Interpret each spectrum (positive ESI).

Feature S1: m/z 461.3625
81.070:56.5 = C6H9+
83.086:36.8 = C6H11+
85.101:31.9 = C6H13+
95.086:48.8 = C7H11+
97.101:35.8 = C7H13+
109.101:51.8 = C8H13+
111.117:13.1 = C8H15+
121.101:14.5 = C9H13+
137.060:65.9 = C8H9O2+
151.075:22.7 = C9H11O2+
157.101:12.2 = C12H13+
159.117:34.1 = C12H15+
173.096:89.6 = C12H13O+
187.111:99.4 = C13H15O+
191.107:26.3 = C12H15O2+
193.085:12.0 = C11H13O3+
205.123:54.4 = C13H17O2+
383.332:100.0 = C27H43O+ loss of C2H6O3
397.347:35.7 = C28H45O+ loss of CH2O2 + H2O
401.342:70.2 = C27H45O2+ loss of C2H4O2
425.344:14.8
443.352:45.8 = C29H47O3+ loss of H2O
Interpretation: Composition C29H49O4+; not identified further. Confidence 0.97. RT = 6.0 min

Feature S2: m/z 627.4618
79.054:21.4 = C6H7+
81.070:30.0 = C6H9+
91.054:22.2 = C7H7+
93.070:23.7 = C7H9+
95.085:25.3 = C7H11+
105.070:20.3 = C8H9+
107.086:25.1 = C8H11+
109.102:6.8 = C8H13+
119.086:22.0 = C9H11+
121.101:16.6 = C9H13+
131.086:16.5 = C10H11+
133.101:17.1 = C10H13+
135.117:5.8 = C10H15+
145.101:6.7 = C11H13+
147.117:9.1 = C11H15+
149.096:15.8 = C10H13O+
159.117:5.3 = C12H15+
219.175:100.0 = C15H23O+
275.200:31.6 = C18H27O2+
335.258:55.3 = C21H35O3+
349.238:6.1 = C21H33O4+
609.454:27.1 = C39H61O5+ loss of H2O
Interpretation: Ion formula probably C39H63O6+. Confidence 0.76. RT = 6.0 min

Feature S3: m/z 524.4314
81.070:7.7 = C6H9+
83.086:6.9 = C6H11+
85.101:26.4 = C6H13+
93.070:7.2 = C7H9+
95.086:14.6 = C7H11+
97.101:9.2 = C7H13+
101.060:33.6 = C5H9O2+
107.086:6.2 = C8H11+
109.102:13.1 = C8H13+
111.117:7.4 = C8H15+
121.101:14.3 = C9H13+
127.075:96.8 = C7H11O2+
129.055:100.0 = C6H9O3+
135.117:8.8 = C10H15+
149.132:20.4 = C11H17+
163.148:6.6 = C12H19+
167.143:8.1 = C11H19O+
195.175:5.8 = C13H23O+
213.149:5.4 = C12H21O3+
289.288:13.5
307.300:17.2 = C21H39O+
479.375:16.4 = C29H51O5+ loss of C2H7N
Interpretation: Ion formula probably C31H58NO5+. Confidence 0.59. RT = 6.1 min

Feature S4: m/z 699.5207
79.055:5.2 = C6H7+
81.070:15.3 = C6H9+
93.070:13.7 = C7H9+
95.085:19.4 = C7H11+
107.086:4.0 = C8H11+
121.101:11.5 = C9H13+
123.081:8.9 = C8H11O+
135.117:4.4 = C10H15+
137.060:9.7 = C8H9O2+
177.127:5.5 = C12H17O+
207.137:5.2 = C13H19O2+
263.201:9.2 = C17H27O2+
305.247:9.7 = C20H33O2+
319.263:13.8 = C21H35O2+
329.249:4.6
335.259:15.6 = C21H35O3+
347.258:100.0 = C22H35O3+
365.270:10.2 = C22H37O4+
421.295:18.3 = C25H41O5+
439.304:5.3
681.509:26.7 = C43H69O6+ loss of H2O
699.522:31.9 = precursor
Interpretation: Ion formula probably C43H71O7+. Confidence 0.75. RT = 6.1 min

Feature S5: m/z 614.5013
81.070:22.3 = C6H9+
83.086:6.4 = C6H11+
93.070:8.0 = C7H9+
95.086:9.3 = C7H11+
97.101:5.4 = C7H13+
107.086:7.5 = C8H11+
109.101:8.7 = C8H13+
123.117:8.9 = C9H15+
149.133:12.3 = C11H17+
171.003:4.9
173.998:5.5
225.185:25.2 = C14H25O2+
229.155:5.3
231.158:6.6
243.195:21.7 = C14H27O3+
249.185:26.0 = C16H25O2+
267.196:7.4 = C16H27O3+
269.176:6.1
313.274:100.0 = C19H37O3+
341.233:37.7 = C19H33O5+
514.371:5.9
579.462:54.0 = C35H63O6+ loss of H2O + NH3
Interpretation: Likely formula C35H64O7 ([M+NH4]+, ion C35H68NO7+). Likely class: Glycerolipids. Confidence 0.93. RT = 6.1 min

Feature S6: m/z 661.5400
95.086:2.9
109.101:2.9
135.116:2.6
161.133:3.0
191.144:4.2 = C13H19O+
303.268:25.6 = C21H35O+
313.275:9.8 = C19H37O3+
331.263:100.0 = C22H35O2+
349.275:6.1 = C22H37O3+
405.300:7.3 = C25H41O4+
643.530:14.9 = C41H71O5+ loss of H2O
Interpretation: Ion formula probably C41H73O6+. Confidence 0.50. RT = 6.4 min

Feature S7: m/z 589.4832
79.055:13.4 = C6H7+
81.070:29.8 = C6H9+
83.086:16.8 = C6H11+
85.101:17.6 = C6H13+
91.054:15.4 = C7H7+
93.070:22.9 = C7H9+
95.086:36.3 = C7H11+
105.070:22.9 = C8H9+
107.085:15.6 = C8H11+
109.101:18.7 = C8H13+
119.086:28.4 = C9H11+
121.101:14.3 = C9H13+
133.101:33.0 = C10H13+
135.117:20.1 = C10H15+
145.101:16.7 = C11H13+
147.117:41.7 = C11H15+
159.117:24.9 = C12H15+
161.132:29.2 = C12H17+
241.195:33.3 = C18H25+
259.206:88.4 = C18H27O+
313.274:100.0 = C19H37O3+
333.242:41.8 = C21H33O3+
Interpretation: Likely formula C37H64O5 ([M+H]+, ion C37H65O5+). Likely class: Glycerolipids. Confidence 0.92. RT = 6.4 min

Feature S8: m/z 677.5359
81.070:10.4 = C6H9+
83.086:3.1
85.065:3.7
95.086:13.1 = C7H11+
107.085:2.9
109.065:3.7
109.101:10.5 = C8H13+
121.101:3.6
135.117:3.3
137.060:8.9 = C8H9O2+
179.143:3.3
207.138:3.2
263.200:3.1
305.247:52.7 = C20H33O2+
313.273:27.8 = C19H37O3+
319.263:13.9 = C21H35O2+
347.258:100.0 = C22H35O3+
365.268:12.2 = C22H37O4+
421.295:21.6 = C25H41O5+
439.306:6.9 = C25H43O6+
659.525:24.7 = C41H71O6+ loss of H2O
677.535:27.2 = precursor
Interpretation: Ion formula probably C41H73O7+. Confidence 0.66. RT = 6.6 min

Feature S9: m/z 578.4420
132.066:12.2 = C5H10NO3+
134.081:8.8 = C5H12NO3+
165.091:100.0 = C10H13O2+
177.091:7.6 = C11H13O2+
191.106:5.7 = C12H15O2+
203.107:7.5 = C13H15O2+
205.122:5.8 = C13H17O2+
560.430:41.3 = C34H58NO5+ loss of H2O
578.441:30.6 = precursor
Interpretation: Composition C34H60NO6+; not identified further. Confidence 0.98. RT = 6.8 min

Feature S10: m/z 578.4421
132.066:19.6 = C5H10NO3+
134.081:7.3 = C5H12NO3+
146.081:3.5
149.097:2.2
165.091:100.0 = C10H13O2+
175.075:2.6
177.091:10.1 = C11H13O2+
191.107:6.1 = C12H15O2+
203.107:8.1 = C13H15O2+
205.123:6.0 = C13H17O2+
560.432:45.2 = C34H58NO5+ loss of H2O
578.441:29.7 = precursor
Interpretation: Composition C34H60NO6+; not identified further. Likely class: Prenol lipids. Confidence 0.98. RT = 7.1 min

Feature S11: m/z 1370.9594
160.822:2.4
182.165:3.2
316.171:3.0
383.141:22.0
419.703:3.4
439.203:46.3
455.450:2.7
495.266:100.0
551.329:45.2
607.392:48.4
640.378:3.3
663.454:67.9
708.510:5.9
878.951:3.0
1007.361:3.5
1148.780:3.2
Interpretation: Unassigned. RT = 7.6 min

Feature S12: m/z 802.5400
79.054:2.8
81.070:12.4 = C6H9+
86.097:47.8 = C5H12N+
93.070:3.4
95.086:11.0 = C7H11+
109.101:3.4
121.101:3.1
135.117:2.4
146.982:100.0 = C2H5NaO4P+
184.073:4.6
331.263:3.4
597.487:9.8
613.373:2.3
619.469:64.8
743.465:22.5 = C41H69NaO8P+ loss of C3H9N
802.535:21.0 = precursor
Interpretation: Likely formula C44H78NO8P ([M+Na]+, ion C44H78NNaO8P+). Confidence 0.93. RT = 7.7 min

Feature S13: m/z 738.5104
79.055:9.4 = C6H7+
81.070:30.7 = C6H9+
83.086:13.6 = C6H11+
85.101:8.1 = C6H13+
91.054:6.7 = C7H7+
93.070:19.1 = C7H9+
95.086:33.8 = C7H11+
97.101:6.6 = C7H13+
107.086:8.8 = C8H11+
109.102:19.8 = C8H13+
120.966:6.0
121.101:10.8 = C9H13+
164.008:6.8
184.074:8.6 = C5H15NO4P+
257.843:5.3
280.856:4.9
332.153:6.3
549.487:84.7 = C35H65O4+
597.488:100.0 = C39H65O4+
Interpretation: Composition C41H73NO8P+; not identified further. Confidence 1.00. RT = 7.7 min

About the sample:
Organism or sample type: Cucumis melo
Acquired on: Q Exactive
Study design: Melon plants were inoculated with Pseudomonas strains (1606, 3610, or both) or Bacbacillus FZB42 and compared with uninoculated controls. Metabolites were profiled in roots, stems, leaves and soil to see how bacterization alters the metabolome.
Treatment: Pseudomonas 1606
Material: leaf 4
Dataset: bacterized plants
Tags: Bacterized plants
